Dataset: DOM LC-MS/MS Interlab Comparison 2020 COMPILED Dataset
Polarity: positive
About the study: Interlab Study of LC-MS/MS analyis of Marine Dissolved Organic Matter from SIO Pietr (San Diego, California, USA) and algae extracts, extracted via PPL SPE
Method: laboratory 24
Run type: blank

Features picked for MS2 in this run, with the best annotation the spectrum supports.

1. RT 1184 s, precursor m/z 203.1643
69.0700:27 73.0649:207[C4H9O+] 95.0856:133[C7H11+] 97.0649:34 111.0806:41[C7H11O+ (loss of C4H12O2)] 113.0962:999[C7H13O+ (loss of C4H10O2)] 125.0963:24 147.1017:29 161.0964:39
Annotation?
Ion C11H23O3+, likely [M+H]+ of C11H22O3; structure open.

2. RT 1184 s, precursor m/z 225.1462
57.0703:81[C4H9+] 69.0700:65[C5H9+] 81.0312:999[C3H6NaO+] 83.0856:53[C6H11+] 94.0389:292 95.0855:83[C7H11+] 105.0335:95 105.0699:89[C8H9+] 107.0854:57[C8H11+] 109.0649:75[C7H9O+] 109.1013:57[C8H13+] 119.0497:50 121.0649:59 123.1169:118[C9H15+] 126.0289:171 131.1329:56 137.0573:403[C6H10NaO2+ (loss of C5H12O)] 137.1325:59[C10H17+ (loss of CH5NaO3)] 149.0963:81 155.0703:76 167.1424:45[C11H19O+ (loss of H3NaO2)] 169.1227:50[C10H17O2+ (loss of CH5NaO)] 189.1635:87 197.0963:86 207.1382:80 207.1743:69 221.2418:80 225.1487:85[C11H22NaO3+ precursor]
Best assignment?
Ion C11H22NaO3+, likely [M+Na]+ of C11H22O3; structure open. Another ion of the same compound would help confirm this.

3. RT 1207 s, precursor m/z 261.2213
85.0647:62[C5H9O+] 95.0855:133[C7H11+] 105.0700:42[C8H9+] 107.0856:108[C8H11+] 109.0651:43[C7H9O+] 109.1012:105[C8H13+] 119.0858:56[C9H11+] 121.1011:115[C9H13+] 122.8886:43 133.1013:85[C10H13+] 135.1167:108[C10H15+] 147.1169:107[C11H15+] 149.1325:132[C11H17+] 159.1166:113[C12H15+] 161.1326:112[C12H17+] 163.1481:111[C12H19+ (loss of C6H10O)] 165.1273:96[C11H17O+ (loss of C7H12)] 173.1326:208[C13H17+ (loss of C5H12O)] 177.1638:431[C13H21+ (loss of C5H8O)] 187.1485:217[C14H19+ (loss of C4H10O)] 191.1794:86[C14H23+ (loss of C4H6O)] 201.1635:63[C15H21+ (loss of C3H8O)] 203.1795:451[C15H23+ (loss of C3H6O)] 217.1954:78[C16H25+ (loss of C2H4O)] 222.0587:43 243.2109:900[C18H27+ (loss of H2O)] 247.9798:42 261.2214:999[C18H29O+ precursor]
What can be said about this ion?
Composition C18H29O+; not identified further.
